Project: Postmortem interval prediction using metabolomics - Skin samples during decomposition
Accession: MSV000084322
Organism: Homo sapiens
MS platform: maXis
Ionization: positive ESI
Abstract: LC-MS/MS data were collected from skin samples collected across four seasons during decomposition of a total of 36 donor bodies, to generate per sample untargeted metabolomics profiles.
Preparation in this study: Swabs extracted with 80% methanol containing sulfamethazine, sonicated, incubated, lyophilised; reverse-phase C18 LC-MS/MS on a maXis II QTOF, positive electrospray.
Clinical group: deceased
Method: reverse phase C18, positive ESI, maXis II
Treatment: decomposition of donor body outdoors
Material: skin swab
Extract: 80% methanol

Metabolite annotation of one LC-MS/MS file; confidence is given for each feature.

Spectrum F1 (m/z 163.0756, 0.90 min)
picco 163.0766 int. 100.0 <C10H11O2+ (precursor)>
picco 105.0337 int. 31.5 <C7H5O+ loss of C3H6O>
picco 92.0557 int. 8.6
Which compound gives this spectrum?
Ion formula C10H11O2+; adduct and structure open.
Ranked candidates: Allyl benzoate, C=CCOC(=O)c1ccccc1 as [M+H]+ 8%; Benzoylacetone, CC(=O)CC(=O)c1ccccc1 as [M+H]+ 7%; 2-phenyl-1,3-dioxan-2-ol, OC1(c2ccccc2)OCCCO1 as [M+H-H2O]+ 3%; not listed 82%

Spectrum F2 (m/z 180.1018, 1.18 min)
picco 180.1006 int. 100.0 <C10H14NO2+ (precursor)>
picco 105.0708 int. 59.8 <C8H9+ loss of C2H5NO2>
picco 106.0776 int. 6.7
picco 152.0664 int. 4.3
picco 134.0968 int. 4.1 <C9H12N+ loss of CH2O2>
picco 159.9634 int. 3.7
picco 163.1143 int. 3.7
picco 162.0709 int. 2.0
Which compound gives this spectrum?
Ion formula C10H14NO2+; adduct and structure open.

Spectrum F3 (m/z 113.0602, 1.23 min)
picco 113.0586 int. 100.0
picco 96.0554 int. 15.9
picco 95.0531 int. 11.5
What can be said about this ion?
Ion formula C6H9O2+; adduct and structure open.
Ranked candidates: 1,2-Cyclohexanedione, O=C1CCCCC1=O as [M+H]+ 4%; 2-methyl-3,4-dihydropyran-1-ium-5-ol, CC1=[O+]C=C(O)CC1 as [M+H]+ 4%; 2,5-dimethylfuran-1-ium-2-olate, CC1=[O+]C(C)([O-])C=C1 as [M+H]+ 3%; not listed 89%

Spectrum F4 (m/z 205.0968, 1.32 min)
picco 188.0704 int. 100.0 <C11H10NO2+ loss of NH3>
picco 205.0988 int. 39.4 <C11H13N2O2+ (precursor)>
picco 132.0864 int. 9.0
picco 188.0168 int. 7.8
picco 118.0500 int. 7.7
picco 188.1301 int. 7.7
picco 171.0600 int. 7.2
picco 104.0374 int. 7.1
picco 190.0674 int. 5.9
picco 105.0339 int. 5.8 <C7H5O+>
picco 107.0857 int. 5.2 <C8H11+ loss of C3H2N2O2>
picco 159.0937 int. 5.1
picco 187.0930 int. 4.7
picco 147.0639 int. 4.6
picco 189.0677 int. 4.3 <C10H9N2O2+ loss of CH4>
picco 146.0581 int. 3.5
picco 144.0799 int. 3.4
picco 187.1503 int. 2.7
picco 144.1360 int. 2.2
picco 152.1088 int. 2.2
picco 177.9892 int. 1.9
Annotation?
C11H13N2O2+; most likely C11H12N2O2 as [M+H]+. No structure assigned.
Ranked candidates for C11H12N2O2 [M+H]+: 2-(1H-indol-3-ylmethylamino)acetic acid, O=C(O)CNCc1c[nH]c2ccccc12 12%; not listed 88%

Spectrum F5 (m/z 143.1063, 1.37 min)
picco 143.1063 int. 100.0 <C8H15O2+ (precursor)>
picco 125.0965 int. 62.9 <C8H13O+ loss of H2O>
picco 107.0818 int. 16.1
picco 97.1006 int. 10.7 <C7H13+ loss of CH2O2>
picco 84.9594 int. 6.3
picco 83.0834 int. 5.7
picco 89.9291 int. 5.0
picco 105.0700 int. 1.9
What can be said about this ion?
C8H15O2+; most likely C8H14O2 as [M+H]+. No structure assigned. Class: Lactones.
Ranked candidates for C8H14O2 [M+H]+: CCCC1CCCC(=O)O1 21%; gamma-Octanolactone, CCCCC1CCC(=O)O1 12%; not listed 67%

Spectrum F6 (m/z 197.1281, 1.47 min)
picco 197.1280 int. 100.0 <C10H17N2O2+ (precursor)>
picco 179.1190 int. 30.5 <C10H15N2O+ loss of H2O>
picco 152.0828 int. 12.3
picco 151.1246 int. 11.9 <C9H15N2+ loss of CH2O2>
picco 170.0809 int. 9.4
picco 175.9908 int. 3.5
Best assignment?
C10H17N2O2+; most likely C10H16N2O2 as [M+H]+. No structure assigned.

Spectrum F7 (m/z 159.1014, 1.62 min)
picco 141.0922 int. 100.0 <C8H13O2+ loss of H2O>
picco 97.0650 int. 16.9 <C6H9O+ loss of C2H6O2>
picco 123.0794 int. 16.6 <C8H11O+ loss of 2 H2O>
picco 142.1015 int. 16.2
picco 115.1091 int. 13.2
picco 131.0516 int. 12.2
picco 95.0843 int. 11.7 <C7H11+ loss of CH2O2 + H2O>
What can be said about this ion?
C8H15O3+; most likely C8H14O3 as [M+H]+. No structure assigned.
Ranked candidates for C8H14O3 [M+H]+: 7-keto-n-caprylic acid, CC(=O)CCCCCC(=O)O 10%; not listed 90%

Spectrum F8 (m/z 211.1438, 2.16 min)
picco 211.1432 int. 100.0 <C11H19N2O2+ (precursor)>
picco 193.1323 int. 24.2 <C11H17N2O+ loss of H2O>
picco 149.0605 int. 14.7
picco 105.0333 int. 5.2 <C7H5O+>
picco 150.0647 int. 3.9
picco 165.1393 int. 3.8 <C10H17N2+ loss of CH2O2>
picco 194.1322 int. 2.0
picco 194.0950 int. 0.9
picco 166.1378 int. 0.8
picco 175.1214 int. 0.7
picco 164.0775 int. 0.7
picco 106.0364 int. 0.6
picco 149.0127 int. 0.6
picco 81.0326 int. 0.6
picco 179.0574 int. 0.5
What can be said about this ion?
Ion formula C11H19N2O2+; adduct and structure open.
